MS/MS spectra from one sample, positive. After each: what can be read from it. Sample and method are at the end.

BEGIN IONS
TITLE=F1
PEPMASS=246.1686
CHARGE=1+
101.0591 15 C5H9O2+
105.0695 14 C8H9+
129.0540 17 C6H9O3+
151.0747 27 C9H11O2+ (loss of C3H13NO2)
154.0852 25
155.0694 14
165.0899 34 C10H13O2+ (loss of C2H11NO2)
169.0850 100 C9H13O3+ (loss of C3H11NO)
172.1323 24 C9H18NO2+ (loss of C3H6O2)
179.0694 23
182.0796 38
183.1004 59 C10H15O3+ (loss of C2H9NO)
193.0853 24
193.1212 15 C12H17O2+ (loss of 2 H2O + NH3)
197.0794 20
211.0951 47
211.1308 21 C12H19O3+ (loss of H2O + NH3)
214.1065 28
228.0651 13
229.1061 67
229.1423 13 C12H21O4+ (loss of NH3)
246.1667 30 precursor
END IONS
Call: Ion formula C12H24NO4+; adduct and structure open. It comes off at 4.1 min.

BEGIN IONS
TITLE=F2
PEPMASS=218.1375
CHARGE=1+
95.0849 8 C7H11+
97.0642 24 C6H9O+
113.0953 12 C7H13O+
115.0746 5 C6H11O2+
137.0953 2
143.0694 5 C7H11O3+ (loss of C3H9NO)
155.1057 100 C9H15O2+ (loss of CH5NO2)
176.9709 1
201.1108 15 C10H17O4+ (loss of NH3)
218.1373 1 precursor
END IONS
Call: Ion formula C10H20NO4+; adduct and structure open. It comes off at 4.1 min.

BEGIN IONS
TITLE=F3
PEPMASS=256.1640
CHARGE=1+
83.0488 11 C5H7O+
100.0751 2
102.0544 3
115.0746 17 C6H11O2+
120.0648 6 C4H10NO3+
132.1013 2
136.0745 2
157.0962 1
164.0689 1
166.0853 6 C9H12NO2+ (loss of C3H10N2O)
174.1226 100 C7H16N3O2+ (loss of C5H6O)
182.0790 2
188.1269 4
196.0954 8 C10H14NO3+ (loss of C2H8N2)
210.1108 2
224.0902 4
238.1052 1
256.1646 28 precursor
END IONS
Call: Formula C12H21N3O3 ([M+H]+), rings plus double bonds: 4. No structure assigned. It comes off at 4.1 min.

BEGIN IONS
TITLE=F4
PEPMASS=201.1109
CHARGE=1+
79.0538 1
95.0487 1
95.0850 27 C7H11+
97.0642 87 C6H9O+
109.0640 1
109.1006 3
113.0954 42 C7H13O+ (loss of C3H4O3)
115.0746 57 C6H11O2+ (loss of C4H6O2)
123.0796 3
125.0952 1
128.9500 2
129.9517 2
137.0953 10 C9H13O+ (loss of CH2O2 + H2O)
141.0901 1
143.0694 25 C7H11O3+ (loss of C3H6O)
146.9603 2
147.9619 2
155.1057 100 C9H15O2+ (loss of CH2O2)
165.0903 3
169.1052 1
183.1007 5 C10H15O3+ (loss of H2O)
201.1102 3 precursor
END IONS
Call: C10H17O4+; most likely C10H16O4 as [M+H]+. No structure assigned. It comes off at 4.2 min.

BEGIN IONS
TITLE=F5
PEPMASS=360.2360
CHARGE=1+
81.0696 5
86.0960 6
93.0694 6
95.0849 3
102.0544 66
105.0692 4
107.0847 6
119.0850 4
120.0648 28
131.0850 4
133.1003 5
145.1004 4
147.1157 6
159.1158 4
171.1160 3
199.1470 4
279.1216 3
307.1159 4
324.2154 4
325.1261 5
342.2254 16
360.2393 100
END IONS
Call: Unknown. It comes off at 4.2 min.

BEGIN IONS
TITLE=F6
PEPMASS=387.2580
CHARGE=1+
83.0600 5 C4H7N2+
84.0441 6 C4H6NO+
86.0960 100 C5H12N+
89.0593 5
95.0486 5 C6H7O+
99.0435 5 C5H7O2+
109.0642 5 C7H9O+
120.0802 7 C8H10N+
131.1170 26 C6H15N2O+
145.1006 5 C11H13+
146.1163 10 C7H16NO2+
153.0539 5 C8H9O3+
159.0794 4 C11H11O+
191.1048 5 C12H15O2+
197.1273 11 C10H17N2O2+
208.0958 4 C11H14NO3+
225.1231 12
242.1486 30 C11H20N3O3+
256.1642 16 C12H22N3O3+
257.1480 9 C12H21N2O4+
305.1009 4
352.1445 7
END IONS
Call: C18H35N4O5+; most likely C18H34N4O5 as [M+H]+. No structure assigned. It comes off at 4.2 min.

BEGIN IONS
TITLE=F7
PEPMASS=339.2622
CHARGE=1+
79.0538 3
81.0695 42 C6H9+
84.0803 2
99.0798 23 C6H11O+
109.0641 38 C7H9O+
112.0751 1
114.0906 27 C6H12NO+
131.1170 26 C6H15N2O+
141.0900 100 C8H13O2+
143.1169 4
197.1635 1
199.1791 7 C11H23N2O+
269.1843 2
271.1999 15 C14H27N2O3+ (loss of C5H8)
339.2623 67 precursor
END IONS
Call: C19H35N2O3+; most likely C19H34N2O3 as [M+H]+. No structure assigned. It comes off at 4.2 min.

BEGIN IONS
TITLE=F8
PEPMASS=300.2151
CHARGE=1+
86.0597 1
86.0961 4 C5H12N+
98.0596 4 C5H8NO+
101.0592 26 C5H9O2+
115.0747 84 C6H11O2+
138.0898 2
140.1061 8 C8H14NO+
157.1327 1
166.0854 2
168.1008 15 C9H14NO2+
177.0898 1
208.0954 2
219.0998 1
222.1116 1
230.1386 4
232.1530 100 C11H22NO4+ (loss of C5H8)
237.1105 2
247.0946 1
265.1045 3
268.1158 2
283.1165 2
300.2150 60 precursor
END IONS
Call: Ion formula C16H30NO4+; adduct and structure open. It comes off at 4.3 min.

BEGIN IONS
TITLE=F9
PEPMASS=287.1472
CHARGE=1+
79.0539 5 C6H7+
81.0695 19 C6H9+
89.0592 49 C4H9O2+
91.0536 5 C7H7+
95.0489 4
105.0696 3
109.0277 7 C6H5O2+
109.0642 18 C7H9O+
133.0851 14 C6H13O3+
135.0800 4
137.0589 100 C8H9O2+
143.0721 4
149.0594 4
163.0744 11
177.0544 4
181.0848 33 C10H13O3+
191.0685 6 C11H11O3+ (loss of C3H12O3)
195.1129 8
237.0755 3
243.1485 5
255.0793 3
269.9755 7
END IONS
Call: C14H23O6+; most likely C14H22O6 as [M+H]+. No structure assigned. It comes off at 4.3 min.

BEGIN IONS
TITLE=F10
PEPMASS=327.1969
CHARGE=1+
81.0695 13 C6H9+
95.0850 15 C7H11+
97.0101 24 C5H5S+
107.0850 15 C8H11+
109.1005 12 C8H13+
111.0256 26 C6H7S+
113.0412 16 C6H9S+
119.0848 12 C9H11+
123.1161 15 C9H15+
131.0847 15 C10H11+
141.0360 51 C7H9OS+
145.1003 23 C11H13+
171.0464 17 C8H11O2S+
173.0621 26 C8H13O2S+
201.1624 16 C15H21+
235.1504 17 C15H23S+ (loss of C3H8O3)
241.1241 18 C13H21O2S+ (loss of C5H10O)
249.1661 15 C16H25S+ (loss of C2H6O3)
277.1603 24 C17H25OS+ (loss of CH6O2)
295.1712 13 C17H27O2S+ (loss of CH4O)
309.1866 38 C18H29O2S+ (loss of H2O)
327.1976 100 precursor
END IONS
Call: Ion formula C18H31O3S+; adduct and structure open. It comes off at 4.3 min.

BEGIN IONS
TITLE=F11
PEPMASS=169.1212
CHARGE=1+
79.0539 3
81.0695 12 C6H9+ (loss of C4H8O2)
83.0851 4
93.0692 3
95.0484 3
95.0849 5 C7H11+ (loss of C3H6O2)
105.0691 2
107.0849 3
109.0641 17 C7H9O+ (loss of C3H8O)
109.1005 63 C8H13+ (loss of C2H4O2)
111.0797 95 C7H11O+ (loss of C3H6O)
123.0796 7 C8H11O+ (loss of C2H6O)
123.1160 4
127.0749 3
127.1109 100 C8H15O+ (loss of C2H2O)
137.0226 5
137.0589 10
141.0902 2
151.0746 3
151.1109 5 C10H15O+ (loss of H2O)
155.0693 6
169.1212 25 precursor
END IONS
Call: Ion formula C10H17O2+; adduct and structure open. It comes off at 4.3 min.

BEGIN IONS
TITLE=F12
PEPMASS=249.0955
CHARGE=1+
95.0486 3
105.0176 8 C3H5O4+
109.1006 1
111.0435 1
115.0382 2
115.0748 1
129.0174 12 C5H5O4+
133.0488 18 C5H9O4+
133.1003 1
135.0796 2
139.0018 3
157.0136 3
157.0487 100 C7H9O4+ (loss of C3H8O3)
161.0952 1
175.0591 2
185.0434 2
189.0892 2
193.0850 1
203.0896 2
203.1059 1
231.0976 1
231.1347 2
END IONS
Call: C10H17O7+; most likely C10H16O7 as [M+H]+. No structure assigned. Likely class: Carboxylic acids and derivatives. It comes off at 4.3 min.
Candidates for C10H16O7 [M+H]+, with the chance of each: 5-ethoxy-3-ethoxycarbonyl-3-hydroxy-5-oxopentanoic acid, CCOC(=O)CC(O)(CC(=O)O)C(=O)OCC: 0.19; CCOC(=O)CC(O)(CC(=O)OCC)C(=O)O: 0.16; other: 0.65

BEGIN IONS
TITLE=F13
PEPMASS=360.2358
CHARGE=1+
81.0695 3 C6H9+
86.0960 3 C5H12N+
93.0693 4 C7H9+
95.0849 2 C7H11+
102.0543 58 C4H8NO2+
105.0692 4 C8H9+
107.0848 4 C8H11+
119.0848 3 C9H11+
120.0648 23 C4H10NO3+
131.0848 2 C10H11+
133.1003 4 C10H13+
145.1003 3 C11H13+
147.1159 5 C11H15+
159.1158 3 C12H15+
171.1158 3 C13H15+
187.1452 3
189.1263 2
199.1469 3 C15H19+
245.1524 2
324.2155 3 C18H30NO4+ (loss of 2 H2O)
342.2256 15 C18H32NO5+ (loss of H2O)
360.2364 100 precursor
END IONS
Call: C18H34NO6+; most likely C18H33NO6 as [M+H]+. No structure assigned. It comes off at 4.3 min.

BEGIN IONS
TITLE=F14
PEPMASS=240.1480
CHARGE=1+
91.0536 1
92.0489 2 C6H6N+
95.0486 1
104.0699 1
108.0804 1
132.0674 2
133.0751 1
147.0908 34 C9H11N2+ (loss of C6H7N)
172.1315 1
180.0995 1
195.0904 46 C13H11N2+ (loss of C2H7N)
208.0954 1
240.1481 100 precursor
END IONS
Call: C15H18N3+; most likely C15H17N3 as [M+H]+. No structure assigned. It comes off at 4.3 min.
Candidates for C15H17N3 [M+H]+, with the chance of each: 1,1-dimethyl-2,3-diphenylguanidine, CN(C)C(=Nc1ccccc1)Nc1ccccc1: 0.43; other: 0.57

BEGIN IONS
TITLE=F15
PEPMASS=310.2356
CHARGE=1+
113.0589 3 C6H9O2+
117.0539 29 C5H9O3+
147.1159 2 C11H15+
159.0643 21
173.0804 4
178.1577 2 C12H20N+
191.0902 2
210.1472 4 C12H20NO2+
218.1163 5
228.1582 12 C12H22NO3+ (loss of C6H10)
233.1006 11
246.1106 6
250.1048 2
264.1202 2
274.1087 2
274.1781 1
275.1101 6
278.2105 2 C17H28NO2+ (loss of CH4O)
292.1162 8
292.1527 2
292.2248 14 C18H30NO2+ (loss of H2O)
310.2356 100 precursor
END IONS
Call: Ion formula C18H32NO3+; adduct and structure open. It comes off at 4.3 min.

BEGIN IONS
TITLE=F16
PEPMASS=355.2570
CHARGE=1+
81.0696 42 C6H9+
99.0798 19 C6H11O+
109.0642 37 C7H9O+
112.0749 11 C6H10NO+
114.0905 16 C6H12NO+
141.0901 100 C8H13O2+
147.1119 14 C6H15N2O2+
159.1141 6
189.0898 6 C12H13O2+
203.1052 6
215.1741 5 C11H23N2O2+
231.1003 9
245.1162 7
259.0956 5
263.1255 6
273.1111 8
277.1086 6
287.1949 31 C14H27N2O4+ (loss of C5H8)
291.1211 10
319.1159 10
337.1260 14
355.2593 20 precursor
END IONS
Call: C19H35N2O4+; most likely C19H34N2O4 as [M+H]+. No structure assigned. It comes off at 4.4 min.

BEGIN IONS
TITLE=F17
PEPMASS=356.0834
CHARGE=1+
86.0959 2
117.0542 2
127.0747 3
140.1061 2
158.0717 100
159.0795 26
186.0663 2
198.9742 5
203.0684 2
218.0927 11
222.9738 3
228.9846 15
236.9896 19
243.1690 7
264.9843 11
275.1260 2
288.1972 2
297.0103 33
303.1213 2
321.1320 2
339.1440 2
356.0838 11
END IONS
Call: Unknown. It comes off at 4.4 min.

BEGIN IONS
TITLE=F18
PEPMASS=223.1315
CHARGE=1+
85.0280 21 C4H5O2+
93.0693 9 C7H9+
107.0848 37 C8H11+
121.0640 7 C8H9O+
121.1004 18 C9H13+
125.0589 15 C7H9O2+ (loss of C6H10O)
125.0953 27 C8H13O+ (loss of C5H6O2)
135.0796 12 C9H11O+ (loss of C4H8O2)
139.0744 13 C8H11O2+ (loss of C5H8O)
145.1002 19 C11H13+ (loss of C2H6O3)
149.0589 27 C9H9O2+ (loss of C4H10O)
149.0953 11 C10H13O+ (loss of C3H6O2)
159.1161 7 C12H15+ (loss of CH2O2 + H2O)
163.0743 24 C10H11O2+ (loss of C3H8O)
163.1106 46 C11H15O+ (loss of C2H4O2)
165.0901 10 C10H13O2+ (loss of C3H6O)
167.0692 100 C9H11O3+ (loss of C4H8)
177.0900 9 C11H13O2+ (loss of C2H6O)
177.1261 7 C12H17O+ (loss of CH2O2)
181.1208 14 C11H17O2+ (loss of C2H2O)
205.1210 68 C13H17O2+ (loss of H2O)
223.1304 38 precursor
END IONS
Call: Ion formula C13H19O3+; adduct and structure open. It comes off at 4.4 min.

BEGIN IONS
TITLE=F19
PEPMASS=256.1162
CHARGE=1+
93.0693 2
122.0592 4
134.0954 2
135.0795 1
136.0748 5 C8H10NO+
140.0696 2
150.0538 2
150.1269 2
151.0745 1
164.0695 9 C9H10NO2+ (loss of C3H8O3)
168.1008 3
178.1215 4 C11H16NO+ (loss of CH2O4)
179.0689 1
182.0798 2
192.0642 35 C10H10NO3+ (loss of C2H8O2)
196.0955 22 C10H14NO3+ (loss of C2H4O2)
206.1162 6
210.1475 1
224.0904 100 C11H14NO4+ (loss of CH4O)
224.1265 6
238.1423 39
256.1164 7 precursor
END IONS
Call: C12H18NO5+; most likely C12H17NO5 as [M+H]+. No structure assigned. It comes off at 4.5 min.
Candidates for C12H17NO5 [M+H]+, with the chance of each: COC(=O)CCC1(C)C=C(CC(=O)OC)NC1=O: 0.08; COC(=O)C=C1CNC(=O)C1(C)CCC(=O)OC: 0.06; COC(=O)CCC1C(=O)NC2(C)OC(=O)CC12C: 0.04; other: 0.82

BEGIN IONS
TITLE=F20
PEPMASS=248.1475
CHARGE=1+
79.0540 1
83.0851 43 C6H11+
95.0487 1
95.0848 1
97.0642 39 C6H9O+
107.0848 7 C8H11+
109.0641 26 C7H9O+
111.0797 4
113.0954 2
125.0953 12 C8H13O+
135.0793 2
139.0743 2
141.0537 92
153.0900 13 C9H13O2+ (loss of C2H9NO3)
155.0692 1
155.1054 1
163.0743 5 C10H11O2+ (loss of CH11NO3)
171.1005 7 C9H15O3+ (loss of C2H7NO2)
181.0846 7 C10H13O3+ (loss of CH9NO2)
199.0952 100 C10H15O4+ (loss of CH7NO)
213.1106 1
216.1227 1
END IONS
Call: C11H22NO5+; most likely C11H18O5 as [M+NH4]+. No structure assigned. It comes off at 4.5 min.

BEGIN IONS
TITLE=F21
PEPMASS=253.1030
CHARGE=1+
105.0692 3
107.0461 100 C5H8NaO+
119.0850 3
123.0799 2
133.0638 3
133.1005 2
147.0797 4 C10H11O+
151.0747 3
161.0592 2
161.0953 3
165.0899 2
175.0745 4
175.1105 3
177.0878 22 C9H14NaO2+ (loss of C2H4O3)
189.0896 3
193.0844 5 C11H13O3+ (loss of H5NaO2)
195.0982 8 C9H16NaO3+ (loss of C2H2O2)
207.1002 5
217.1206 3
235.0940 3
235.1313 5
253.1027 15 precursor
END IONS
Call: C11H18NaO5+; most likely C11H18O5 as [M+Na]+. No structure assigned. Another ion of the same compound would help confirm this. It comes off at 4.5 min.

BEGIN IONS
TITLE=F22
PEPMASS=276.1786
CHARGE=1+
83.0852 15 C6H11+
95.0850 19 C7H11+
97.0643 69 C6H9O+
109.0642 11 C7H9O+
111.0800 3
113.0954 31 C7H13O+
116.0701 7
125.0952 5 C8H13O+
137.0952 4
141.0537 36 C7H9O3+
153.0901 6
155.1058 100 C9H15O2+
163.0743 4 C10H11O2+
172.1322 6 C9H18NO2+
181.0847 6 C10H13O3+ (loss of C3H13NO2)
191.1053 3
199.0952 38 C10H15O4+ (loss of C3H11NO)
208.1093 9
209.0792 3
241.1059 6
244.1153 4
262.1635 3
END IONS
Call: C13H26NO5+; most likely C13H22O5 as [M+NH4]+. No structure assigned. It comes off at 4.5 min.

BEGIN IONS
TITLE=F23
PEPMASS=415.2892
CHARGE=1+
83.0488 4
86.0960 100 C5H12N+
107.0849 4 C8H11+
109.0642 4 C7H9O+
143.1171 29 C7H15N2O+
146.1167 31 C7H16NO2+
157.0995 4
171.1116 15 C8H15N2O2+
185.1638 100 C10H21N2O+
189.0898 4 C12H13O2+
203.1066 4
203.1380 51 C9H19N2O3+
213.1585 41 C11H21N2O2+
218.0567 5
231.1013 5
270.1800 10 C13H24N3O3+
273.1121 4
312.1882 8
319.1154 4
379.1369 4
380.1352 5
397.1142 5
END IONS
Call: C20H39N4O5+; most likely C20H38N4O5 as [M+H]+. No structure assigned. It comes off at 4.6 min.

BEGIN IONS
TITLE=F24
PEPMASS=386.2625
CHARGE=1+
89.0592 32
100.1115 18 C6H14N+
111.0435 10 C6H7O2+
128.0697 14 C6H10NO2+
133.0853 17
182.1528 23 C11H20NO+
210.1476 100 C12H20NO2+
227.1744 8 C12H23N2O2+
228.1586 12 C12H22NO3+
242.1735 23 C13H24NO3+
259.2002 15 C13H27N2O3+
287.1261 12
291.1197 9
305.1369 15
323.1465 8
333.1314 13
337.2097 23 C18H29N2O4+ (loss of CH7NO)
351.1033 10
351.1420 24
354.2351 8
369.2368 28 C19H33N2O5+ (loss of NH3)
386.2654 21 precursor
END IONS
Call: C19H36N3O5+; most likely C19H35N3O5 as [M+H]+. No structure assigned. It comes off at 4.6 min.

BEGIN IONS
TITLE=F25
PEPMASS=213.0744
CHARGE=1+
79.0540 5 C6H7+
85.0280 6 C4H5O2+
86.0960 4
93.0330 32 C6H5O+
93.0694 4
97.0643 26 C6H9O+
107.0849 7 C8H11+
109.0641 4 C7H9O+
111.0435 3
125.0590 68 C7H9O2+ (loss of C3H4O3)
129.0903 4
135.0796 8 C9H11O+ (loss of CH2O4)
140.1425 4
149.0953 4
153.0538 100 C8H9O3+ (loss of C2H4O2)
153.0895 7
163.0745 5
167.1057 5
171.0642 18 C8H11O4+ (loss of C2H2O)
181.0482 4 C9H9O4+ (loss of CH4O)
195.1002 6
213.0756 4 precursor
END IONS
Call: C10H13O5+; most likely C10H12O5 as [M+H]+. No structure assigned. It comes off at 4.6 min.

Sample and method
Source given for the study: environmental samples
Acquired on: Q Exactive
Material: seawater dissolved organic matter
Extract: PPL solid-phase extraction
Bloom: 3
Setting: BEAST 2018 mesocosm experiment
Dataset: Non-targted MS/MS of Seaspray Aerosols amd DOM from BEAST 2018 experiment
